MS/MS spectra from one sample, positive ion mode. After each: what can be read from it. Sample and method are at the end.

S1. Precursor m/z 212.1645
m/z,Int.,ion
55.054,47,C4H7+
57.070,30,C4H9+
67.054,37,C5H7+
69.070,93,C5H9+
81.070,59,C6H9+
83.085,90,C6H11+
93.070,54,C7H9+
95.085,27,C7H11+
97.064,27,C6H9O+
100.075,20,
107.085,43,C8H11+
111.080,23,C7H11O+
121.101,21,C9H13+ loss of C3H9NO2
149.132,84,C11H17+ loss of CH5NO2
166.159,100,C11H20N+ loss of CH2O2
167.143,30,C11H19O+ loss of CH3NO
184.169,23,
212.164,96,C12H22NO2+ precursor
ID: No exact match. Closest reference: Dodecanedioic acid, O=C(O)CCCCCCCCCCC(=O)O ([M+H-H2O]+ 213.1485), shifted by -0.9840 (+HN -O). That gives C12H22NO2+. Likely change: O replaced by NH (such as acid to amide). Treat the relationship as a lead only. Observed at 7.9 min.

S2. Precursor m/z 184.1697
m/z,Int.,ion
55.054,51,C4H7+
57.070,41,C4H9+
69.070,100,C5H9+
81.070,21,C6H9+
83.085,84,C6H11+
86.060,16,C4H8NO+ loss of C7H14
93.070,20,C7H9+ loss of C4H13NO
95.085,16,C7H11+ loss of C4H11NO
97.064,23,C6H9O+ loss of C5H13N
100.075,23,C5H10NO+ loss of C6H12
107.085,19,C8H11+ loss of C3H11NO
111.080,17,C7H11O+ loss of C4H11N
114.091,21,C6H12NO+ loss of C5H10
116.972,15,
117.979,23,
149.132,56,C11H17+ loss of H2O + NH3
167.143,37,C11H19O+ loss of NH3
184.169,73,C11H22NO+ precursor
ID: Ion formula C11H22NO+; adduct and structure open. (p = 0.99). Observed at 7.9 min.

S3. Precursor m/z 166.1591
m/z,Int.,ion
55.054,12,C4H7+
67.054,9,C5H7+ loss of C6H13N
69.070,7,C5H9+ loss of C6H11N
79.054,10,C6H7+ loss of C5H13N
81.070,16,C6H9+ loss of C5H11N
82.065,6,C5H8N+ loss of C6H12
84.080,5,C5H10N+ loss of C6H10
92.057,5,
93.070,13,C7H9+ loss of C4H11N
95.085,7,C7H11+ loss of C4H9N
96.080,11,C6H10N+ loss of C5H10
107.085,11,C8H11+ loss of C3H9N
110.096,8,C7H12N+ loss of C4H8
120.089,9,
121.101,5,C9H13+ loss of C2H7N
148.084,11,
149.132,7,C11H17+ loss of NH3
166.159,100,C11H20N+ precursor
ID: Ion formula C11H20N+; adduct and structure open. May be an in-source fragment. (p = 0.98). Observed at 7.9 min.

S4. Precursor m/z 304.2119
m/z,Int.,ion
67.054,18,C5H7+
81.070,27,C6H9+
95.085,32,C7H11+
107.085,19,C8H11+
109.101,14,C8H13+
111.044,13,C6H7O2+
131.085,17,C10H11+
135.080,13,C9H11O+
149.132,15,C11H17+
173.132,100,C13H17+
175.148,14,C13H19+
191.143,90,C13H19O+
209.154,45,C13H21O2+ loss of C2H9NO3
219.138,17,C14H19O2+ loss of CH11NO3
223.169,74,C14H23O2+ loss of CH7NO3
237.149,28,C14H21O3+ loss of CH9NO2
269.175,17,C15H25O4+ loss of H2O + NH3
290.066,12,
ID: Ion C15H30NO5+, likely [M+NH4]+ of C15H26O5; structure open. (p = 0.98). Observed at 7.9 min.

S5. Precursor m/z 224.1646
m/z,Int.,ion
79.054,4,C6H7+
93.070,11,C7H9+
110.060,4,C6H8NO+
113.963,10,
121.065,4,C8H9O+
136.075,7,C8H10NO+ loss of C5H12O
138.091,6,C8H12NO+ loss of C5H10O
141.958,4,
148.075,6,
150.091,8,C9H12NO+ loss of C4H10O
152.107,6,C9H14NO+ loss of C4H8O
163.099,10,C10H13NO+•
164.107,46,C10H14NO+ loss of C3H8O
165.054,5,
178.122,8,C11H16NO+ loss of C2H6O
180.138,3,C11H18NO+ loss of C2H4O
206.154,81,C13H20NO+ loss of H2O
224.164,100,C13H22NO2+ precursor
ID: Ion C13H22NO2+, likely [M+H]+ of C13H21NO2; structure open. (p = 0.84). Observed at 8.0 min.

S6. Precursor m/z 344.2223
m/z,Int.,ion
60.081,7,C3H10N+
85.028,71,C4H5O2+
95.085,7,C7H11+
98.060,20,C5H8NO+
99.044,12,C5H7O2+
109.101,5,C8H13+
123.080,8,C8H11O+
157.101,10,C12H13+
159.117,6,C12H15+
185.096,77,C13H13O+
202.122,21,C13H16NO+
241.235,9,
273.164,11,C21H21+ loss of H9NO3
277.143,6,
285.206,8,
291.174,10,C21H23O+ loss of 2 H2O + NH3
326.211,8,C21H28NO2+ loss of H2O
344.222,100,C21H30NO3+ precursor
ID: Ion C21H30NO3+, likely [M+H]+ of C21H29NO3; structure open. (p = 0.71). Observed at 8.0 min.

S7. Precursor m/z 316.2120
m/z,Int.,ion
67.054,18,C5H7+
81.070,17,C6H9+
93.070,11,C7H9+
119.085,19,C9H11+
121.065,11,C8H9O+
121.101,18,C9H13+
123.080,13,C8H11O+
137.096,12,C9H13O+
139.075,20,C8H11O2+
161.132,13,C12H17+
185.132,13,C14H17+
187.148,26,C14H19+
203.143,26,C14H19O+
205.159,18,C14H21O+
221.153,100,C14H21O2+ loss of C2H9NO3
231.138,14,C15H19O2+ loss of CH11NO3
249.148,41,C15H21O3+ loss of CH9NO2
267.159,56,C15H23O4+ loss of CH7NO
ID: Ion formula C16H30NO5+; adduct and structure open. (p = 1.00). Observed at 8.0 min.

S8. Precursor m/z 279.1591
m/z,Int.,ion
111.044,31,C6H7O2+
119.085,25,C9H11+
131.085,29,C10H11+
145.101,30,C11H13+
159.080,37,C11H11O+
159.116,27,C12H15+
173.095,30,C12H13O+
177.090,27,C11H13O2+
187.075,24,
187.111,24,C13H15O+ loss of C3H8O3
201.046,30,
205.122,25,C13H17O2+ loss of C3H6O2
219.056,44,
219.101,43,C13H15O3+ loss of C3H8O
219.137,30,C14H19O2+ loss of C2H4O2
251.163,49,C15H23O3+ loss of CO
261.147,29,C16H21O3+ loss of H2O
279.157,100,C16H23O4+ precursor
ID: Ion formula C16H23O4+; adduct and structure open. (p = 1.00). Observed at 8.0 min.

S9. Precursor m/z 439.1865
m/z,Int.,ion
243.113,9,C14H15N2O2+
305.128,5,C19H17N2O2+
311.139,9,C18H19N2O3+
319.145,2,
323.139,57,C19H19N2O3+
329.138,2,
337.154,14,C20H21N2O3+
347.139,6,C21H19N2O3+ loss of C3H8O3
353.149,3,
361.154,21,C22H21N2O3+ loss of C2H6O3
365.149,100,C21H21N2O4+ loss of C3H6O2
379.166,7,C22H23N2O4+ loss of C2H4O2
389.150,7,C23H21N2O4+ loss of CH6O2
395.196,4,
397.175,52,C22H25N2O5+ loss of C2H2O
407.160,19,C23H23N2O5+ loss of CH4O
421.175,23,C24H25N2O5+ loss of H2O
439.185,52,C24H27N2O6+ precursor
ID: Ion C24H27N2O6+, likely [M+H]+ of C24H26N2O6; structure open. (p = 0.88). Observed at 8.0 min.

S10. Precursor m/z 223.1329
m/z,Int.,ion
67.054,100,C5H7+
79.054,47,C6H7+
81.070,91,C6H9+
83.049,59,C5H7O+
93.070,66,C7H9+
95.085,93,C7H11+
107.085,79,C8H11+
111.044,96,C6H7O2+
121.101,44,C9H13+
131.085,42,C10H11+ loss of C3H8O3
135.080,40,C9H11O+ loss of C4H8O2
135.117,33,C10H15+ loss of C3H4O3
145.101,56,C11H13+ loss of C2H6O3
149.096,42,C10H13O+ loss of C3H6O2
163.075,40,C10H11O2+ loss of C3H8O
163.111,75,C11H15O+ loss of C2H4O2
191.106,73,C12H15O2+ loss of CH4O
223.133,72,C13H19O3+ precursor
ID: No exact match. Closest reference: Eremofortin B, CC(C)=C1CC2(C)C(=CC1=O)C1OC1C(O)C2C ([M+H]+ 249.1485), shifted by -26.0157 (-C2H2). That gives C13H18O3 ([M+H]+). Likely change: C2H2 fewer. Treat the relationship as a lead only. Observed at 8.1 min.

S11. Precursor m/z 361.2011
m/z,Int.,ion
151.111,20,C10H15O+
227.106,27,C15H15O2+
241.122,30,C16H17O2+
255.138,29,C17H19O2+
269.117,24,
269.154,27,C18H21O2+ loss of C3H8O3
283.133,35,C18H19O3+ loss of C3H10O2
283.169,23,C19H23O2+ loss of C2H6O3
287.127,21,C17H19O4+ loss of C4H10O
287.164,54,C18H23O3+ loss of C3H6O2
301.143,42,C18H21O4+ loss of C3H8O
301.180,32,C19H25O3+ loss of C2H4O2
315.159,28,C19H23O4+ loss of C2H6O
329.138,35,
329.174,66,C20H25O4+ loss of CH4O
343.153,27,
343.190,26,C21H27O4+ loss of H2O
361.201,100,C21H29O5+ precursor
ID: Ion formula C21H29O5+; adduct and structure open. (p = 0.99). Observed at 8.1 min.

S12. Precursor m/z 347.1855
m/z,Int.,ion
199.111,23,C14H15O+
213.090,19,C14H13O2+
213.127,24,C15H17O+
227.106,34,C15H15O2+
241.121,31,C16H17O2+
255.101,21,
255.137,20,C17H19O2+ loss of C3H8O3
269.116,24,C17H17O3+ loss of C3H10O2
269.153,25,C18H21O2+ loss of C2H6O3
273.111,22,C16H17O4+ loss of C4H10O
273.148,21,C17H21O3+ loss of C3H6O2
287.127,37,C17H19O4+ loss of C3H8O
287.163,36,C18H23O3+ loss of C2H4O2
301.179,21,C19H25O3+ loss of CH2O2
315.122,23,
315.158,28,C19H23O4+ loss of CH4O
329.173,34,C20H25O4+ loss of H2O
347.184,100,C20H27O5+ precursor
ID: Ion formula C20H27O5+; adduct and structure open. (p = 1.00). Observed at 8.1 min.

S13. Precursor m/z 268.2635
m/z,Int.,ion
55.054,1,
56.049,1,
57.070,4,C4H9+
58.065,2,C3H8N+
69.070,1,
70.065,3,C4H8N+
71.085,2,C5H11+
72.080,1,
83.085,1,
85.101,1,
86.060,12,C4H8NO+
95.085,1,
100.075,23,C5H10NO+
121.101,1,
149.096,1,
209.096,1,
226.253,1,
268.263,100,C17H34NO+ precursor
ID: Ion formula C17H34NO+; adduct and structure open. (p = 1.00). Observed at 8.1 min.

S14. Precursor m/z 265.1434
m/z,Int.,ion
69.070,28,C5H9+
81.070,19,C6H9+
97.065,20,C6H9O+
121.065,94,C8H9O+
131.085,21,C10H11+
145.101,32,C11H13+
159.080,21,C11H11O+
159.117,40,C12H15+
163.112,53,C11H15O+
177.127,23,C12H17O+ loss of C3H4O3
187.112,100,C13H15O+ loss of C2H6O3
191.106,21,C12H15O2+ loss of C3H6O2
205.086,22,C12H13O3+ loss of C3H8O
205.122,64,C13H17O2+ loss of C2H4O2
233.100,18,
233.117,41,C14H17O3+ loss of CH4O
237.148,26,C14H21O3+ loss of CO
265.143,66,C15H21O4+ precursor
ID: Ion formula C15H21O4+; adduct and structure open. (p = 1.00). Observed at 8.1 min.

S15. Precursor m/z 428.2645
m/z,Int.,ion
83.049,24,C5H7O+
95.049,18,C6H7O+
95.085,13,C7H11+
109.065,18,C7H9O+
123.080,14,C8H11O+
139.112,12,C9H15O+
140.107,12,C8H14NO+
157.086,20,C8H13O3+
165.091,100,C10H13O2+
179.143,11,C12H19O+
197.117,80,C11H17O3+
214.143,21,C11H20NO3+
215.128,13,C11H19O4+
221.117,11,C13H17O3+
254.175,14,C14H24NO3+
285.184,12,C19H25O2+
317.211,19,C20H29O3+
392.242,16,C22H34NO5+ loss of 2 H2O
ID: Ion C22H38NO7+, likely [M+H]+ of C22H37NO7; structure open. (p = 0.89). Observed at 8.1 min.

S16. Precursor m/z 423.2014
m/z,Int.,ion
119.085,41,C9H11+
187.112,38,C13H15O+
215.106,39,C14H15O2+
243.101,47,C15H15O3+
271.132,43,C17H19O3+
285.112,41,
285.148,48,C18H21O3+
299.128,44,
303.122,44,C17H19O5+
313.143,51,C19H21O4+
327.159,42,C20H23O4+ loss of C2H8O4
331.154,53,C19H23O5+ loss of C3H8O3
345.169,60,C20H25O5+ loss of C2H6O3
363.143,48,C19H23O7+ loss of C3H8O
373.165,51,C21H25O6+ loss of CH6O2
391.175,66,C21H27O7+ loss of CH4O
405.191,44,
423.202,100,C22H31O8+ precursor
ID: Ion C22H31O8+, likely [M+H]+ of C22H30O8; structure open. (p = 0.82). Observed at 8.1 min.

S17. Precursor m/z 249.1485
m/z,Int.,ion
93.070,26,C7H9+
97.064,20,C6H9O+
105.070,17,C8H9+
107.085,21,C8H11+
119.085,25,C9H11+
133.101,28,C10H13+
143.085,20,C11H11+
147.080,18,C10H11O+
147.117,24,C11H15+
149.096,17,C10H13O+
161.096,23,C11H13O+ loss of C4H8O2
171.117,15,C13H15+ loss of C2H6O3
189.091,36,C12H13O2+ loss of C3H8O
189.127,36,C13H17O+ loss of C2H4O2
203.143,27,C14H19O+ loss of CH2O2
221.153,31,C14H21O2+ loss of CO
231.138,44,C15H19O2+ loss of H2O
249.148,100,C15H21O3+ precursor
ID: Ion C15H21O3+, likely [M+H]+ of C15H20O3; structure open. (p = 0.84). Observed at 8.2 min.

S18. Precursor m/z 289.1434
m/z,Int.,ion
145.101,23,C11H13+
157.101,24,C12H13+
159.080,19,C11H11O+
159.117,22,C12H15+
169.101,26,C13H13+
173.096,27,C12H13O+
183.117,23,C14H15+
187.111,34,C13H15O+
197.096,19,C14H13O+ loss of C3H8O3
201.091,23,C13H13O2+ loss of C4H8O2
201.127,25,C14H17O+ loss of C3H4O3
211.111,22,C15H15O+ loss of C2H6O3
215.106,29,C14H15O2+ loss of C3H6O2
229.086,32,C14H13O3+ loss of C3H8O
229.122,59,C15H17O2+ loss of C2H4O2
243.138,28,C16H19O2+ loss of CH2O2
271.169,19,
289.143,100,C17H21O4+ precursor
ID: Ion formula C17H21O4+; adduct and structure open. (p = 1.00). Observed at 8.2 min.

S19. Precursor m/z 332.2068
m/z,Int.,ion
95.049,6,C6H7O+
107.049,4,
111.044,6,C6H7O2+
135.044,6,C8H7O2+
145.101,3,
149.096,6,C10H13O+
167.070,9,C9H11O3+
187.112,4,
191.106,27,
205.122,14,C13H17O2+
209.117,9,
215.106,4,C14H15O2+
223.133,34,C13H19O3+
233.117,41,C14H17O3+ loss of C2H13NO3
251.128,21,C14H19O4+ loss of C2H11NO2
265.143,100,C15H21O4+ loss of CH9NO2
283.154,6,C15H23O5+ loss of CH7NO
297.169,7,C16H25O5+ loss of H2O + NH3
ID: Ion C16H30NO6+, likely [M+NH4]+ of C16H26O6; structure open. (p = 1.00). Observed at 8.2 min.

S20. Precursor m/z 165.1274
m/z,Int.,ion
55.054,8,C4H7+
67.054,17,C5H7+ loss of C6H10O
79.054,15,C6H7+ loss of C5H10O
81.070,30,C6H9+ loss of C5H8O
91.054,18,C7H7+ loss of C4H10O
93.070,19,C7H9+ loss of C4H8O
95.049,9,C6H7O+ loss of C5H10
95.085,18,C7H11+ loss of C4H6O
97.064,20,C6H9O+ loss of C5H8
105.070,30,C8H9+ loss of C3H8O
107.085,11,C8H11+ loss of C3H6O
109.065,13,C7H9O+ loss of C4H8
109.101,9,C8H13+ loss of C3H4O
119.085,25,C9H11+ loss of C2H6O
121.101,19,C9H13+ loss of C2H4O
123.080,20,C8H11O+ loss of C3H6
147.117,29,C11H15+ loss of H2O
165.127,100,C11H17O+ precursor
ID: Ion formula C11H17O+; adduct and structure open. Class: Organooxygen compounds. (p = 1.00). Observed at 8.2 min.

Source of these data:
MS platform: Orbitrap Fusion Lumos
Preparation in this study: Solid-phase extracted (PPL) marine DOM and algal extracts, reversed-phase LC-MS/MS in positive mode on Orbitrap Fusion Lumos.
Material: marine dissolved organic matter
Method: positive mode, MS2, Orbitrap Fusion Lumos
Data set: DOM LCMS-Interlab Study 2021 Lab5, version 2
